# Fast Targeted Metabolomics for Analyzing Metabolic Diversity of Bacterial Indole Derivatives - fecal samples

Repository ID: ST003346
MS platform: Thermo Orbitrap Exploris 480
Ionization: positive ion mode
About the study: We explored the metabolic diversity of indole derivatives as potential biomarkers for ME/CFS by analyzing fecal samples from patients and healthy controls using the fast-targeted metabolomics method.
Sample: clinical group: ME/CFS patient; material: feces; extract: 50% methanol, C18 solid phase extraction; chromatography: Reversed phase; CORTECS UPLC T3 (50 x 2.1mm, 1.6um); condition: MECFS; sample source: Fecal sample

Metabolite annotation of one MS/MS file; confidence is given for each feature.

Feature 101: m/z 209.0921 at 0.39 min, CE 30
87.044   1000 C4H7O2+
123.092   827 C7H11N2+
209.093   265 precursor
109.076   162 C6H9N2+
101.060   125 C5H9O2+
84.045   83 C4H6NO+
175.120   66
55.054   64 C4H7+
86.097   61
114.092   55
192.103   45
-> Ion C10H13N2O3+, likely [M+H]+ of C10H12N2O3; structure open.

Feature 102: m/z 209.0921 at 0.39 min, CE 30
87.044   1000 C4H7O2+
123.092   837 C7H11N2+
209.093   302 precursor
109.076   210 C6H9N2+
101.060   173 C5H9O2+
84.045   80 C4H6NO+
55.054   75 C4H7+
175.120   68
192.103   64
114.092   58
181.098   55 C9H13N2O2+
86.097   54
191.082   53 C10H11N2O2+
70.065   48 C4H8N+
163.087   46 C9H11N2O+
-> Ion C10H13N2O3+, likely [M+H]+ of C10H12N2O3; structure open.

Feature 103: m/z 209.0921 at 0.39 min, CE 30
87.044   1000 C4H7O2+
123.092   850 C7H11N2+
209.093   332 precursor
109.076   216 C6H9N2+
101.060   176 C5H9O2+
84.045   103 C4H6NO+
192.103   85
55.054   81 C4H7+
114.092   60
191.082   60 C10H11N2O2+
181.098   57 C9H13N2O2+
175.120   56
70.065   51 C4H8N+
86.097   49
84.081   46 C5H10N+
163.087   44 C9H11N2O+
-> Ion C10H13N2O3+, likely [M+H]+ of C10H12N2O3; structure open.

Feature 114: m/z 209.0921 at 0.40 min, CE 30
109.076   1000 C6H9N2+
101.060   847 C5H9O2+
55.054   347 C4H7+
87.044   270 C4H7O2+
209.092   243 precursor
123.092   211 C7H11N2+
114.092   198
83.049   120 C5H7O+
192.103   76
59.049   68 C3H7O+
181.098   63 C9H13N2O2+
137.108   54 C8H13N2+
191.081   46
191.119   41
163.087   40 C9H11N2O+
-> Ion C10H13N2O3+, likely [M+H]+ of C10H12N2O3; structure open.

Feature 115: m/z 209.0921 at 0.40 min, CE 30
109.076   1000 C6H9N2+
101.060   880 C5H9O2+
55.054   374 C4H7+
209.093   156 precursor
87.044   138 C4H7O2+
114.092   133
83.049   116 C5H7O+
123.092   89 C7H11N2+
59.049   53 C3H7O+
192.103   43
137.108   40 C8H13N2+
-> Ion C10H13N2O3+, likely [M+H]+ of C10H12N2O3; structure open.

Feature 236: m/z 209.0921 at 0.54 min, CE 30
209.093   1000 precursor
109.076   752 C6H9N2+
114.092   366
191.082   314 C10H11N2O2+
101.060   304 C5H9O2+
123.092   276 C7H11N2+
125.043   203
124.040   187 C6H6NO2+
181.098   173 C9H13N2O2+
110.072   161
55.054   147 C4H7+
70.065   143 C4H8N+
137.108   140 C8H13N2+
164.119   137
163.095   134
191.119   111
163.076   104
163.087   85 C9H11N2O+
164.071   78 C9H10NO2+
191.091   77
121.065   74 C8H9O+
186.062   71
192.066   65 C10H10NO3+
191.071   65
149.060   61 C9H9O2+
87.044   61 C4H7O2+
84.081   60 C5H10N+
94.065   52 C6H8N+
-> Ion C10H13N2O3+, likely [M+H]+ of C10H12N2O3; structure open.

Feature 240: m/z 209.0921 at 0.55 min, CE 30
209.093   1000 precursor
109.076   716 C6H9N2+
191.082   377 C10H11N2O2+
114.092   295
101.060   278 C5H9O2+
123.092   259 C7H11N2+
186.062   237
124.040   159 C6H6NO2+
181.098   159 C9H13N2O2+
70.065   149 C4H8N+
125.043   146
163.076   142
110.072   133
163.095   119
55.054   114 C4H7+
149.060   107 C9H9O2+
191.119   107
163.087   97 C9H11N2O+
137.108   93 C8H13N2+
84.081   92 C5H10N+
121.065   87 C8H9O+
168.051   85
164.119   84
191.071   71
192.066   71 C10H10NO3+
191.091   64
87.044   57 C4H7O2+
59.049   57 C3H7O+
-> Ion C10H13N2O3+, likely [M+H]+ of C10H12N2O3; structure open.

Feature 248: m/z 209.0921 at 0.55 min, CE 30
123.092   1000 C7H11N2+
87.044   978 C4H7O2+
209.093   867 precursor
191.082   507 C10H11N2O2+
109.076   388 C6H9N2+
186.062   255
101.060   173 C5H9O2+
114.092   143
181.098   138 C9H13N2O2+
70.065   112 C4H8N+
168.051   103
55.054   91 C4H7+
191.119   88
110.072   84
163.076   82
177.055   75
163.088   73 C9H11N2O+
121.065   59 C8H9O+
149.060   50 C9H9O2+
163.095   50
84.081   45 C5H10N+
192.066   45 C10H10NO3+
149.072   43 C8H9N2O+
137.108   42 C8H13N2+
-> Ion C10H13N2O3+, likely [M+H]+ of C10H12N2O3; structure open.

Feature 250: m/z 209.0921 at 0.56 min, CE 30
87.044   1000 C4H7O2+
123.092   915 C7H11N2+
209.093   616 precursor
191.082   345 C10H11N2O2+
109.076   302 C6H9N2+
186.062   152
101.060   139 C5H9O2+
114.092   128
181.098   104 C9H13N2O2+
70.065   83 C4H8N+
55.054   63 C4H7+
110.072   60
163.076   58
191.118   58
149.060   55 C9H9O2+
168.051   49
163.094   48
84.081   41 C5H10N+
192.066   41 C10H10NO3+
-> Ion C10H13N2O3+, likely [M+H]+ of C10H12N2O3; structure open.

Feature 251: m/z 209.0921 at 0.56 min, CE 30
87.044   1000 C4H7O2+
123.092   920 C7H11N2+
209.093   558 precursor
109.076   273 C6H9N2+
191.082   249 C10H11N2O2+
186.062   126
101.060   121 C5H9O2+
114.092   102
70.065   93 C4H8N+
181.098   76 C9H13N2O2+
55.054   54 C4H7+
168.051   48
163.094   42
-> Ion C10H13N2O3+, likely [M+H]+ of C10H12N2O3; structure open.

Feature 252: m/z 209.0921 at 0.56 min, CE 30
87.044   1000 C4H7O2+
123.092   978 C7H11N2+
209.093   457 precursor
109.076   264 C6H9N2+
191.082   244 C10H11N2O2+
101.060   84 C5H9O2+
114.092   83
181.098   81 C9H13N2O2+
70.065   75 C4H8N+
186.062   73
163.094   47
110.072   42
55.054   41 C4H7+
-> Ion C10H13N2O3+, likely [M+H]+ of C10H12N2O3; structure open.

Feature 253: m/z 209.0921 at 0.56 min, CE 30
87.044   1000 C4H7O2+
123.092   956 C7H11N2+
209.093   429 precursor
109.076   248 C6H9N2+
191.082   239 C10H11N2O2+
101.060   105 C5H9O2+
181.098   77 C9H13N2O2+
186.062   75
70.065   62 C4H8N+
114.092   59
55.054   42 C4H7+
-> Ion C10H13N2O3+, likely [M+H]+ of C10H12N2O3; structure open.

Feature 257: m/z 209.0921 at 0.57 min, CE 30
87.044   1000 C4H7O2+
123.092   937 C7H11N2+
209.092   453 precursor
109.076   200 C6H9N2+
191.082   121 C10H11N2O2+
101.060   78 C5H9O2+
181.098   70 C9H13N2O2+
114.092   56
-> Ion C10H13N2O3+, likely [M+H]+ of C10H12N2O3; structure open.

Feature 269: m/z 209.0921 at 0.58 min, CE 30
87.044   1000 C4H7O2+
123.092   874 C7H11N2+
209.093   396 precursor
132.048   223
109.076   136 C6H9N2+
137.108   80 C8H13N2+
101.060   56 C5H9O2+
181.098   46 C9H13N2O2+
191.082   46 C10H11N2O2+
-> Ion C10H13N2O3+, likely [M+H]+ of C10H12N2O3; structure open.

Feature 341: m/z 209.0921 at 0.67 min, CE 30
109.076   1000 C6H9N2+
101.060   410 C5H9O2+
209.092   193 precursor
55.054   187 C4H7+
123.092   125 C7H11N2+
114.092   109
181.098   97 C9H13N2O2+
167.034   82
70.065   66 C4H8N+
191.119   65
192.066   65 C10H10NO3+
84.081   64 C5H10N+
83.049   60 C5H7O+
145.024   55
87.044   53 C4H7O2+
191.082   52 C10H11N2O2+
164.071   49 C9H10NO2+
59.049   48 C3H7O+
178.087   42
150.103   42
163.040   42 C9H7O3+
136.076   41 C8H10NO+
163.087   41 C9H11N2O+
-> Ion C10H13N2O3+, likely [M+H]+ of C10H12N2O3; structure open.

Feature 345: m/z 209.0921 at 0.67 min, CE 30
109.076   1000 C6H9N2+
101.060   408 C5H9O2+
55.054   156 C4H7+
209.092   101 precursor
123.092   62 C7H11N2+
167.035   62
83.049   45 C5H7O+
114.092   44
181.098   44 C9H13N2O2+
191.118   42
-> Ion C10H13N2O3+, likely [M+H]+ of C10H12N2O3; structure open.

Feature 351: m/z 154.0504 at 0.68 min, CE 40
126.055   1000 C6H8NO2+
154.051   967 precursor
95.061   267
136.076   238
136.040   185 C7H6NO2+
126.092   184
108.081   163
112.076   121
112.087   103
110.060   79 C6H8NO+
98.060   77 C5H8NO+
94.065   73
84.081   68
82.065   68 C5H8N+
108.045   67 C6H6NO+
139.063   67
136.087   55
62.090   55
84.045   48 C4H6NO+
95.050   45 C6H7O+
70.065   44 C4H8N+
-> Ion C7H8NO3+, likely [M+H]+ of C7H7NO3; structure open.
Possible structures for C7H7NO3 [M+H]+ (probability): 5-Aminosalicylic acid, Nc1ccc(O)c(C(=O)O)c1 0.21; 3-Hydroxyanthranilic acid, Nc1c(O)cccc1C(=O)O 0.05; none of these 0.74

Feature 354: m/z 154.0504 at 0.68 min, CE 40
126.055   1000 C6H8NO2+
154.051   620 precursor
136.076   225
95.061   213
126.092   182
108.081   113
136.040   108 C7H6NO2+
112.076   107
112.087   85
98.060   67 C5H8NO+
108.045   55 C6H6NO+
94.065   51
84.045   51 C4H6NO+
137.072   49
139.063   45
70.065   44 C4H8N+
62.090   44
136.087   43
110.061   42 C6H8NO+
82.065   41 C5H8N+
-> Ion C7H8NO3+, likely [M+H]+ of C7H7NO3; structure open.
Possible structures for C7H7NO3 [M+H]+ (probability): 5-Aminosalicylic acid, Nc1ccc(O)c(C(=O)O)c1 0.21; 3-Hydroxyanthranilic acid, Nc1c(O)cccc1C(=O)O 0.05; none of these 0.74

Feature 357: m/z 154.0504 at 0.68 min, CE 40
126.055   1000 C6H8NO2+
154.051   534 precursor
136.076   171
95.061   156
126.092   156
112.076   90
108.081   74
136.040   71 C7H6NO2+
112.087   66
98.060   53 C5H8NO+
139.063   52
84.045   50 C4H6NO+
108.045   48 C6H6NO+
110.060   48 C6H8NO+
82.065   46 C5H8N+
94.065   43
137.072   41
-> Ion C7H8NO3+, likely [M+H]+ of C7H7NO3; structure open.
Possible structures for C7H7NO3 [M+H]+ (probability): 5-Aminosalicylic acid, Nc1ccc(O)c(C(=O)O)c1 0.21; 3-Hydroxyanthranilic acid, Nc1c(O)cccc1C(=O)O 0.05; none of these 0.74

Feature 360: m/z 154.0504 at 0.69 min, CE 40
126.055   1000 C6H8NO2+
154.051   516 precursor
95.061   207
136.076   201
126.092   170
112.076   97
108.081   94
136.040   83 C7H6NO2+
112.087   71
139.063   69
98.060   63 C5H8NO+
94.065   52
84.045   49 C4H6NO+
136.087   48
84.081   45
-> Ion C7H8NO3+, likely [M+H]+ of C7H7NO3; structure open.
Possible structures for C7H7NO3 [M+H]+ (probability): 5-Aminosalicylic acid, Nc1ccc(O)c(C(=O)O)c1 0.21; 3-Hydroxyanthranilic acid, Nc1c(O)cccc1C(=O)O 0.05; none of these 0.74
